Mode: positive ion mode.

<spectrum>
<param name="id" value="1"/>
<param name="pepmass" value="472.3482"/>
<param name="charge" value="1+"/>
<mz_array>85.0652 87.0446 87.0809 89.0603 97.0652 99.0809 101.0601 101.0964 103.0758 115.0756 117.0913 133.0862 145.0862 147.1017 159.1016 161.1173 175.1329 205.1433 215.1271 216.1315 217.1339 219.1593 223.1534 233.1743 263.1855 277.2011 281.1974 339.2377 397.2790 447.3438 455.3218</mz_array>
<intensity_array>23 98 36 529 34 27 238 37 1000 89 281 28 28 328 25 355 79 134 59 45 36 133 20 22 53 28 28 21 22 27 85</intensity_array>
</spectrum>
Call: Ion C22H50NO9+, likely [M+NH4]+ of C22H46O9; structure open. Class: Organooxygen compounds. Estimated probability 0.94. Elutes at 386 s.
Peak assignments: 87.0446 C4H7O2+; 89.0603 C4H9O2+; 101.0601 C5H9O2+; 103.0758 C5H11O2+; 115.0756 C6H11O2+; 117.0913 C6H13O2+; 147.1017 C7H15O3+; 161.1173 C8H17O3+; 175.1329 C9H19O3+; 205.1433 C10H21O4+; 219.1593 C11H23O4+; 455.3218 C22H47O9+ (loss of NH3)

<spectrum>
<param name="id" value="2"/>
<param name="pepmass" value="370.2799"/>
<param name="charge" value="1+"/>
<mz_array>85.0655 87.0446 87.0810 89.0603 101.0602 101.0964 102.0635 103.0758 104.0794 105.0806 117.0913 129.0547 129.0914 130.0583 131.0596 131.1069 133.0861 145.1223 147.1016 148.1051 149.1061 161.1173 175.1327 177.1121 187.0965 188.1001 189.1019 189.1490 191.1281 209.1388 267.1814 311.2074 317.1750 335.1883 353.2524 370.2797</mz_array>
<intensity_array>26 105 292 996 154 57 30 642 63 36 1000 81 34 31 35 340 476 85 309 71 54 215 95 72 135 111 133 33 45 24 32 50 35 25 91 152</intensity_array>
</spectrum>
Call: Ion C17H40NO7+, likely [M+NH4]+ of C17H36O7; structure open. Class: Organooxygen compounds. Estimated probability 0.94. Elutes at 391 s.
Candidates for C17H36O7 [M+NH4]+, with the chance of each: CCCOCCOCCOCCOCCOCCOCCOCC: 0.28; other: 0.72
Peak assignments: 87.0446 C4H7O2+; 87.0810 C5H11O+; 89.0603 C4H9O2+; 101.0602 C5H9O2+; 101.0964 C6H13O+; 103.0758 C5H11O2+; 117.0913 C6H13O2+; 129.0547 C6H9O3+; 131.1069 C7H15O2+; 133.0861 C6H13O3+; 145.1223 C8H17O2+; 147.1016 C7H15O3+; 161.1173 C8H17O3+; 175.1327 C9H19O3+; 177.1121 C8H17O4+; 187.0965 C9H15O4+; 191.1281 C9H19O4+; 311.2074 C14H31O7+ (loss of C3H9N); 370.2797 C17H40NO7+ (precursor)

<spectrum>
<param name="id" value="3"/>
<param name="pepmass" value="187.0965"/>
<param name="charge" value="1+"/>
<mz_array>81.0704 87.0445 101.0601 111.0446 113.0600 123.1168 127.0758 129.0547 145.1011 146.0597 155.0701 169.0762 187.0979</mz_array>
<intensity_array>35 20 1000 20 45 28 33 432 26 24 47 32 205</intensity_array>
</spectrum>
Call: The ion is C9H15O4+. Estimated probability 0.97. Elutes at 382 s.
Peak assignments: 101.0601 C5H9O2+ (loss of C4H6O2); 113.0600 C6H9O2+ (loss of C3H6O2); 129.0547 C6H9O3+ (loss of C3H6O); 155.0701 C8H11O3+ (loss of CH4O); 187.0979 C9H15O4+ (precursor)

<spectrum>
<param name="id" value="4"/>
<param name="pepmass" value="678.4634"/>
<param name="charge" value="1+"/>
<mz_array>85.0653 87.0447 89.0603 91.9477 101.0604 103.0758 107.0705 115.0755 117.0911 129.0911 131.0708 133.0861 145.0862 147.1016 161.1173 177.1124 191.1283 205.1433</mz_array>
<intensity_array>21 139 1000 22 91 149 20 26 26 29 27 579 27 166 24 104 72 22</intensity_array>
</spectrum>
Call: Ion C31H68NO14+, likely [M+NH4]+ of C31H64O14; structure open. Class: Organooxygen compounds. Estimated probability 0.93. Elutes at 389 s.
Peak assignments: 87.0447 C4H7O2+; 89.0603 C4H9O2+; 101.0604 C5H9O2+; 103.0758 C5H11O2+; 133.0861 C6H13O3+; 147.1016 C7H15O3+; 177.1124 C8H17O4+; 191.1283 C9H19O4+

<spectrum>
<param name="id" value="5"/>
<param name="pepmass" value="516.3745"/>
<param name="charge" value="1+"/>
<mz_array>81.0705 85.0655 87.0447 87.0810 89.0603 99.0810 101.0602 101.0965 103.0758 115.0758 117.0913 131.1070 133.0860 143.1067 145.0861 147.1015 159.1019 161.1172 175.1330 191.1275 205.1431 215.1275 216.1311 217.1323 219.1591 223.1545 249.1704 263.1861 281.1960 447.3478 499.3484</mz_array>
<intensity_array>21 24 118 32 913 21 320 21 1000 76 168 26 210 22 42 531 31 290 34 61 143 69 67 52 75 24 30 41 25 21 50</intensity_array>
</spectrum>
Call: Ion C24H54NO10+, likely [M+NH4]+ of C24H50O10; structure open. Class: Organooxygen compounds. Estimated probability 0.98. Elutes at 390 s.
Peak assignments: 87.0447 C4H7O2+; 89.0603 C4H9O2+; 101.0602 C5H9O2+; 103.0758 C5H11O2+; 115.0758 C6H11O2+; 117.0913 C6H13O2+; 133.0860 C6H13O3+; 145.0861 C7H13O3+; 147.1015 C7H15O3+; 161.1172 C8H17O3+; 191.1275 C9H19O4+; 205.1431 C10H21O4+; 215.1275 C11H19O4+; 219.1591 C11H23O4+; 263.1861 C13H27O5+; 499.3484 C24H51O10+ (loss of NH3)

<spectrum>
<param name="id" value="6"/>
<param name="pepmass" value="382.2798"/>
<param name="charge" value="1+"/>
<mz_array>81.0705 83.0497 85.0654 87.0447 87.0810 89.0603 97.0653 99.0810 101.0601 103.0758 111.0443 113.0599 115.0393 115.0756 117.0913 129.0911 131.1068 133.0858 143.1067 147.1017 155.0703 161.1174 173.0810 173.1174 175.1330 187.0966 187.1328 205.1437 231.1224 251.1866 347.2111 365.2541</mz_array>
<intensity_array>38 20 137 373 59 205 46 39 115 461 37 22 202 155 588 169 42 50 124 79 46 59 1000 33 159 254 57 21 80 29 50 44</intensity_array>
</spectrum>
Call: Tentative composition C18H40NO7+. Estimated probability 0.83. Elutes at 393 s.
Peak assignments: 85.0654 C5H9O+; 87.0447 C4H7O2+; 87.0810 C5H11O+; 89.0603 C4H9O2+; 97.0653 C6H9O+; 101.0601 C5H9O2+; 103.0758 C5H11O2+; 115.0393 C5H7O3+; 115.0756 C6H11O2+; 117.0913 C6H13O2+; 129.0911 C7H13O2+; 131.1068 C7H15O2+; 133.0858 C6H13O3+; 143.1067 C8H15O2+; 147.1017 C7H15O3+; 155.0703 C8H11O3+; 161.1174 C8H17O3+; 173.0810 C8H13O4+; 175.1330 C9H19O3+; 187.0966 C9H15O4+; 187.1328 C10H19O3+; 365.2541 C18H37O7+ (loss of NH3)

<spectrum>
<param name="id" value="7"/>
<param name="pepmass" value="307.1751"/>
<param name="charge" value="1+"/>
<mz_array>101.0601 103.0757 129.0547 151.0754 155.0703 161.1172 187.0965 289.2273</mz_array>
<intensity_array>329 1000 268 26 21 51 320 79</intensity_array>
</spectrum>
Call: Ion C14H27O7+, likely [M+H]+ of C14H26O7; structure open. Estimated probability 0.79. Elutes at 388 s.
Peak assignments: 101.0601 C5H9O2+; 103.0757 C5H11O2+; 129.0547 C6H9O3+; 161.1172 C8H17O3+; 187.0965 C9H15O4+

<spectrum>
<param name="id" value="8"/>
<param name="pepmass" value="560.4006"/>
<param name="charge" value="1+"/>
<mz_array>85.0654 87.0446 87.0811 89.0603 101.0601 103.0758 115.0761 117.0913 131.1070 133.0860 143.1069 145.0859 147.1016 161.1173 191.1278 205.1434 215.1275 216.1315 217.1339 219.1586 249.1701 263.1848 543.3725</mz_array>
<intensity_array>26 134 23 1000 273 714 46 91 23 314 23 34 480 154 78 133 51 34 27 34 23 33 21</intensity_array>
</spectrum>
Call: Ion C26H58NO11+, likely [M+NH4]+ of C26H54O11; structure open. Class: Organooxygen compounds. Estimated probability 0.96. Elutes at 395 s.
Peak assignments: 87.0446 C4H7O2+; 89.0603 C4H9O2+; 101.0601 C5H9O2+; 103.0758 C5H11O2+; 115.0761 C6H11O2+; 117.0913 C6H13O2+; 133.0860 C6H13O3+; 147.1016 C7H15O3+; 161.1173 C8H17O3+; 191.1278 C9H19O4+; 205.1434 C10H21O4+; 215.1275 C11H19O4+

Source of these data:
Source given for the study: environmental samples
Acquired on: Q Exactive
Study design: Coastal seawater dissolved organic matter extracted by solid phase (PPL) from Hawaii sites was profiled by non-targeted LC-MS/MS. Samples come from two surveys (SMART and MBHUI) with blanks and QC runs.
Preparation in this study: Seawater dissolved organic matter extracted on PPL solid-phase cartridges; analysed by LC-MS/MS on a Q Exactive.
This injection: setting: coastal survey (MBHUI); extract: PPL solid phase extraction; material: seawater dissolved organic matter (PPL extract)
Study: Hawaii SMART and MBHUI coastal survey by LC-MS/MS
Tags: DOM, Hawaii, Non-targeted LC-MS/MS
